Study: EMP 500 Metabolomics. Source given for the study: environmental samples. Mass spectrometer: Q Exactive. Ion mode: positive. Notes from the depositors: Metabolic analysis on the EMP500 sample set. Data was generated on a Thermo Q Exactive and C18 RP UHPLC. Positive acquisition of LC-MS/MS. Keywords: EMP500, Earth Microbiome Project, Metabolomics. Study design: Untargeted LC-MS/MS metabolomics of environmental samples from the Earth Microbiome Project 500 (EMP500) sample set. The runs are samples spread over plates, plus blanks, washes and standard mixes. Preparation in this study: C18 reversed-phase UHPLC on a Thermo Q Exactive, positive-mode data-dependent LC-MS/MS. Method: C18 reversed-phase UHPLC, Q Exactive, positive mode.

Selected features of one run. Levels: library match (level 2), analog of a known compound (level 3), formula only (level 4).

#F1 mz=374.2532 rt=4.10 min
strong (>30%): 71.086 [C5H11+] 93.070 [C7H9+] 97.101 [C7H13+] 99.080 [C6H11O+] 107.085 [C8H11+] 125.096 [C8H13O+] 203.128 [C10H19O4+] 209.117
medium (5-30%): 95.085 [C7H11+] 227.127 [C12H19O4+]
Interpretation: Ion C19H36NO6+, likely [M+NH4]+ of C19H32O6; structure open. Estimated probability 0.93.

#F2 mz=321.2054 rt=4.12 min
strong (>30%): 191.107 [C12H15O2+] 289.179 [C18H25O3+ (loss of CH4O)]
medium (5-30%): 71.086 [C5H11+] 93.070 [C7H9+] 111.080 [C7H11O+] 157.086 [C8H13O3+] 163.075 [C10H11O2+] 205.122 [C13H17O2+] 207.102 [C12H15O3+] 321.204 [C19H29O4+ (precursor)]
Interpretation: Ion formula C19H29O4+; adduct and structure open. Estimated probability 0.99.

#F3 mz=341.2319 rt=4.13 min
strong (>30%): 71.049 [C4H7O+] 71.086 [C5H11+] 81.070 [C6H9+] 93.070 [C7H9+] 95.086 [C7H11+] 99.080 [C6H11O+] 107.085 [C8H11+] 109.101 [C8H13+] 125.096 [C8H13O+] 165.127 [C11H17O+]
Interpretation: Ion formula C19H33O5+; adduct and structure open. Estimated probability 0.98.

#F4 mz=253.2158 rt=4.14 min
strong (>30%): 69.070 [C5H9+] 71.086 [C5H11+] 81.070 [C6H9+] 83.086 [C6H11+] 87.044 [C4H7O2+] 95.086 [C7H11+] 99.080 [C6H11O+] 109.101 [C8H13+] 119.086 [C9H11+] 217.195 [C16H25+ (loss of 2 H2O)]
Interpretation: Ion formula C16H29O2+; adduct and structure open. Estimated probability 1.00.

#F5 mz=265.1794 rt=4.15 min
strong (>30%): 125.023 [C6H5O3+] 195.102 [C11H15O3+ (loss of C5H10)]
medium (5-30%): 71.086 [C5H11+] 81.070 [C6H9+] 95.086 [C7H11+] 99.080 [C6H11O+] 139.039 [C7H7O3+] 149.096 [C10H13O+] 247.169 [C16H23O2+ (loss of H2O)] 265.180 [C16H25O3+ (precursor)]
Interpretation: Ion formula C16H25O3+; adduct and structure open. Estimated probability 0.98.

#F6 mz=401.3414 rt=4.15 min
strong (>30%): 95.086 [C7H11+] 109.101 [C8H13+] 365.320 [C27H41+ (loss of 2 H2O)] 383.331 [C27H43O+ (loss of H2O)]
medium (5-30%): 81.070 [C6H9+] 107.085 [C8H11+] 145.101 [C11H13+] 147.117 [C11H15+] 159.117 [C12H15+] 253.195
Interpretation: Ion formula C27H45O2+; adduct and structure open. Likely class: Steroids and steroid derivatives. Estimated probability 1.00.
Candidates, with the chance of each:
  25-epoxycholesterol, CC(CCC1OC1(C)C)C1CCC2C3CC=C4CC(O)CCC4(C)C3CCC12C as [M+H]+: 8%
  CC(CO)CCCC(C)C1CCC2C3=CCC4CC(=O)CCC4(C)C3CCC21C as [M+H]+: 4%
  24-oxocholesterol (LMST01010133), CC(C)C(=O)CCC(C)C1CCC2C3CC=C4CC(O)CCC4(C)C3CCC12C as [M+H]+: 4%
  16alpha,27-dihydroxycholesterol, CC(CO)CCCC(C)C1C(O)CC2C3CC=C4CC(O)CCC4(C)C3CCC21C as [M+H-H2O]+: 3%
  none of these: 81%

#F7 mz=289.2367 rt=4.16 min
strong (>30%): 69.070 [C5H9+] 81.070 [C6H9+] 83.086 [C6H11+] 95.086 [C7H11+] 97.101 [C7H13+] 109.101 [C8H13+] 119.086 [C9H11+] 137.096 [C9H13O+] 203.180 [C15H23+ (loss of CH10O4)] 211.206 [C14H27O+ (loss of C2H6O3)]
Interpretation: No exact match. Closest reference: Nephromopsic acid, CCCCCCCCCCCCCC1OC(=O)C(C)C1C(=O)O ([M+CH3OH+H]+ 359.2792), shifted by -70.0419 (-C4H6O). Ion C16H33O4+, neutral C15H28O3. The formula is firmer than the structure.

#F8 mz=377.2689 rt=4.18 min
strong (>30%): 81.070 [C6H9+] 85.065 [C5H9O+] 93.070 [C7H9+] 95.086 [C7H11+] 107.086 [C8H11+] 123.080 [C8H11O+] 125.096 [C8H13O+] 127.112 [C8H15O+] 165.127 [C11H17O+] 189.127 [C13H17O+]
Interpretation: Ion formula C23H37O4+; adduct and structure open. This ion alone may not settle the call. Estimated probability 0.94.

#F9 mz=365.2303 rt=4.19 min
strong (>30%): 365.230 [C21H33O5+ (precursor)]
medium (5-30%): 71.086 [C5H11+] 81.070 [C6H9+] 95.085 [C7H11+] 99.044 [C5H7O2+] 99.080 [C6H11O+] 135.080 [C9H11O+] 209.117 [C12H17O3+] 249.147 [C15H21O3+] 267.159 [C15H23O4+ (loss of C6H10O)]
Interpretation: Ion formula C21H33O5+; adduct and structure open. This ion alone may not settle the call. Estimated probability 0.92.

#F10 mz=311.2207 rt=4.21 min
strong (>30%): 293.211 [C18H29O3+ (loss of H2O)]
medium (5-30%): 57.070 [C4H9+] 67.055 [C5H7+] 71.086 [C5H11+] 73.029 81.070 [C6H9+] 83.086 [C6H11+] 89.060 95.086 [C7H11+] 211.097
Interpretation: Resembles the [M+H-H2O]+ spectrum of 8-hydroxy-8-(3-octyloxiran-2-yl)octanoic acid (CCCCCCCCC1OC1C(O)CCCCCCC(=O)O, m/z 297.2424); the precursor differs by +O -H2. Ion formula C18H31O4+. The formula is firmer than the structure.

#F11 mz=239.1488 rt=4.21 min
strong (>30%): 89.060 [C4H9O2+] 95.086 [C7H11+] 133.086 [C6H13O3+]
medium (5-30%): 69.070 [C5H9+] 71.086 [C5H11+] 73.029 [C3H5O2+] 81.070 [C6H9+] 105.034 [C7H5O+] 109.101 [C8H13+] 211.206
Interpretation: Ion formula C10H23O6+; adduct and structure open. Estimated probability 0.98.
Candidates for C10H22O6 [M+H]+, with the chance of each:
  pentaethylene glycol, OCCOCCOCCOCCOCCO: 30%
  none of these: 70%

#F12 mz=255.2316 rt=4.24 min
strong (>30%): 57.070 [C4H9+] 69.070 [C5H9+] 71.086 [C5H11+] 81.070 [C6H9+] 83.086 [C6H11+] 95.085 [C7H11+] 97.101 [C7H13+] 121.101 [C9H13+] 135.117 [C10H15+] 219.211 [C16H27+ (loss of 2 H2O)]
Interpretation: Ion formula C16H31O2+; adduct and structure open. Likely class: Fatty Acyls. Estimated probability 1.00.

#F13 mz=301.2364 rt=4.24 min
strong (>30%): 71.086 [C5H11+] 81.070 [C6H9+] 89.060 97.101 [C7H13+] 99.080 [C6H11O+] 109.101 [C8H13+] 125.096 [C8H13O+] 173.118 [C9H17O3+] 187.133 [C10H19O3+] 251.200 [C16H27O2+ (loss of CH6O2)]
Interpretation: Ion C17H33O4+, likely [M+H]+ of C17H32O4; structure open. Estimated probability 0.95.

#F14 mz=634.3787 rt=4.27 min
strong (>30%): 97.101 [C7H13+] 107.086 [C8H11+] 125.096 [C8H13O+] 153.091 [C9H13O2+] 189.112 [C9H17O4+] 227.128 [C12H19O4+] 397.222 [C21H33O7+] 429.248 [C22H37O8+]
medium (5-30%): 95.086 [C7H11+] 415.232 [C21H35O8+]
Interpretation: Ion C31H56NO12+, likely [M+NH4]+ of C31H52O12; structure open. Estimated probability 0.96.

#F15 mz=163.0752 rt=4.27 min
strong (>30%): 119.049 [C8H7O+ (loss of C2H4O)] 163.075 [C10H11O2+ (precursor)]
medium (5-30%): 105.033 [C7H5O+ (loss of C3H6O)]
weak (<5%): 69.034 85.029 91.054 107.085 109.065 117.055 120.053
Interpretation: Ion formula C10H11O2+; adduct and structure open. Estimated probability 1.00.

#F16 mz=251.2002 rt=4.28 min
strong (>30%): 81.070 [C6H9+] 93.070 [C7H9+] 95.085 [C7H11+] 107.086 [C8H11+] 121.101 [C9H13+] 125.096 [C8H13O+] 137.096 [C9H13O+] 151.112 [C10H15O+] 251.201 [C16H27O2+ (precursor)]
medium (5-30%): 109.101 [C8H13+]
Interpretation: Ion formula C16H27O2+; adduct and structure open. Estimated probability 1.00. May be an in-source fragment of F13.

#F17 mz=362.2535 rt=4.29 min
strong (>30%): 125.096 [C8H13O+] 133.101 [C10H13+] 151.112 [C10H15O+] 203.128 [C10H19O4+]
medium (5-30%): 97.101 [C7H13+] 107.086 [C8H11+] 153.091 [C9H13O2+] 179.107 [C11H15O2+] 215.128 [C11H19O4+] 229.143 [C12H21O4+]
Interpretation: Ion C18H36NO6+, likely [M+NH4]+ of C18H32O6; structure open. Estimated probability 0.91.

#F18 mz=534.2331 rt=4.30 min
strong (>30%): 149.060 [C9H9O2+]
medium (5-30%): 105.033 [C7H5O+] 193.086 [C11H13O3+]
weak (<5%): 113.060 [C6H9O2+] 150.063 307.117 351.144
Interpretation: Ion C27H36NO10+, likely [M+NH4]+ of C27H32O10; structure open. Likely class: Benzene and substituted derivatives. Estimated probability 0.97.
Candidates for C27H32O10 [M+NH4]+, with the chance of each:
  O=C(CCCC(=O)OCCOCCOC(=O)c1ccccc1)OCCOCCOC(=O)c1ccccc1 (in silico): 20%
  none of these: 80%

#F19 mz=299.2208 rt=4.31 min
strong (>30%): 87.044 [C4H7O2+] 89.060 151.112 [C10H15O+] 249.185 [C16H25O2+ (loss of CH6O2)] 267.195 [C16H27O3+ (loss of CH4O)]
medium (5-30%): 71.086 [C5H11+] 81.070 [C6H9+] 95.086 [C7H11+] 99.080 [C6H11O+] 133.086
Interpretation: Ion C17H31O4+, likely [M+H]+ of C17H30O4; structure open. Estimated probability 0.94.

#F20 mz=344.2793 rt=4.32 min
strong (>30%): 71.086 [C5H11+] 89.060 97.101 [C7H13+] 99.080 [C6H11O+] 107.085 [C8H11+] 125.096 [C8H13O+] 203.128 [C10H19O4+] 277.216 [C18H29O2+ (loss of CH9NO2)]
medium (5-30%): 133.086 153.091 [C9H13O2+]
Interpretation: Ion C19H38NO4+, likely [M+NH4]+ of C19H34O4; structure open. Estimated probability 0.90.

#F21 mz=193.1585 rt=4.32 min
strong (>30%): 69.070 [C5H9+] 93.070 [C7H9+] 107.085 [C8H11+ (loss of C5H10O)] 109.065 [C7H9O+ (loss of C6H12)] 109.101 [C8H13+ (loss of C5H8O)] 119.086 [C9H11+ (loss of C4H10O)] 133.101 [C10H13+ (loss of C3H8O)] 135.117 [C10H15+ (loss of C3H6O)] 175.148 [C13H19+ (loss of H2O)] 193.159 [C13H21O+ (precursor)]
Interpretation: Ion formula C13H21O+; adduct and structure open. Estimated probability 1.00.

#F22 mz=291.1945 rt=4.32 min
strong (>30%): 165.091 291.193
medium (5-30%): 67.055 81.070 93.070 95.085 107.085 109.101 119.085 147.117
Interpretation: Unassigned.

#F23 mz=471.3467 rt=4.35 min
strong (>30%): 471.347 [C30H47O4+ (precursor)]
medium (5-30%): 93.070 [C7H9+] 95.085 [C7H11+] 107.086 [C8H11+] 109.101 [C8H13+] 135.117 [C10H15+] 175.148 [C13H19+] 189.164 [C14H21+] 217.159 [C15H21O+] 235.169 [C15H23O2+]
Interpretation: Formula C30H46O4, ion [M+H]+. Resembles enoxolone (CC1(C(=O)O)CCC2(C)CCC3(C)C(=CC(=O)C4C5(C)CCC(O)C(C)(C)C5CCC43C)C2C1) but not peak for peak; possibly an isomer. Alternative with the same formula: CC1(C(=O)O)CCC2(C)CCC3(C)C(=C2C1)CC(=O)C1C2(C)CCC(O)C(C)(C)C2CCC13C.

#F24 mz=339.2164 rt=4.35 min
strong (>30%): 95.086 [C7H11+] 109.101 [C8H13+] 137.096 [C9H13O+] 151.075 [C9H11O2+] 173.117 [C9H17O3+] 179.107 [C11H15O2+] 193.122 [C12H17O2+] 289.179 [C18H25O3+ (loss of CH6O2)]
medium (5-30%): 81.070 [C6H9+] 119.085 [C9H11+]
Interpretation: Ion C19H31O5+, likely [M+H]+ of C19H30O5; structure open. Estimated probability 0.83.

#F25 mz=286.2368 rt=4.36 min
strong (>30%): 57.070 [C4H9+] 127.112 [C8H15O+] 251.200 [C16H27O2+ (loss of H2O + NH3)]
medium (5-30%): 81.070 [C6H9+] 95.085 [C7H11+] 107.085 [C8H11+] 109.101 [C8H13+] 233.190 [C16H25O+ (loss of 2 H2O + NH3)] 268.299 269.211 [C16H29O3+ (loss of NH3)]
Interpretation: Ion formula C16H32NO3+; adduct and structure open. Estimated probability 1.00.

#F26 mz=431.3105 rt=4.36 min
strong (>30%): 89.060 106.050 [C3H8NO3+] 133.086 145.061 [C5H9N2O3+] 326.269 [C19H36NO3+]
medium (5-30%): 81.070 [C6H9+] 95.086 [C7H11+] 280.263 [C18H34NO+] 298.273 [C18H36NO2+] 413.302 [C22H41N2O5+ (loss of H2O)]
Interpretation: Ion C22H43N2O6+, likely [M+H]+ of C22H42N2O6; structure open. Likely class: Carboxylic acids and derivatives. Estimated probability 0.95.

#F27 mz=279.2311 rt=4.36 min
strong (>30%): 67.055 [C5H7+] 81.070 [C6H9+] 93.070 [C7H9+] 95.085 [C7H11+] 109.101 [C8H13+]
medium (5-30%): 69.070 [C5H9+] 107.085 [C8H11+] 121.101 [C9H13+] 123.117 [C9H15+] 279.231 [C18H31O2+ (precursor)]
Interpretation: Ion formula C18H31O2+; adduct and structure open. Likely class: Fatty Acyls. Estimated probability 1.00.

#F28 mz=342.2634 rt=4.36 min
strong (>30%): 67.055 [C5H7+] 81.070 [C6H9+] 87.044 [C4H7O2+] 93.070 [C7H9+] 95.085 [C7H11+] 107.086 [C8H11+] 109.101 [C8H13+] 119.086 [C9H11+] 133.101 [C10H13+] 275.200 [C18H27O2+ (loss of CH9NO2)]
Interpretation: Ion C19H36NO4+, likely [M+NH4]+ of C19H32O4; structure open. Estimated probability 0.95.

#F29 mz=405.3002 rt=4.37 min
strong (>30%): 147.117 [C11H15+] 215.180 [C16H23+] 309.257 [C23H33+ (loss of C2H8O4)] 327.268 [C23H35O+ (loss of C2H6O3)] 337.252 [C24H33O+ (loss of CH8O3)] 355.263 [C24H35O2+ (loss of CH6O2)] 373.273 [C24H37O3+ (loss of CH4O)]
medium (5-30%): 95.086 [C7H11+] 161.132 [C12H17+] 369.279 [C25H37O2+ (loss of 2 H2O)]
Interpretation: Neutral formula C25H40O4 ([M+H]+); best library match methyl (3alpha)-3-hydroxy-12-oxocholan-24-oate, SMILES C1CC2CC(O)CCC2(C)C2CC(=O)C3(C)C(C(C)CCC(=O)OC)CCC3C12.

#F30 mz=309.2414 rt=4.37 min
strong (>30%): 67.054 [C5H7+] 71.086 [C5H11+] 81.070 [C6H9+] 93.070 [C7H9+] 95.085 [C7H11+] 99.080 [C6H11O+] 107.085 [C8H11+] 109.101 [C8H13+] 151.112 [C10H15O+] 277.215 [C18H29O2+ (loss of CH4O)]
Interpretation: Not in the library, but it fragments like FA 18:3;O offset by +14.0157 = +CH2. Ion C19H33O3+, neutral C19H32O3. Suggests one more CH2 (methylated form or homolog). Treat the relationship as a lead only.
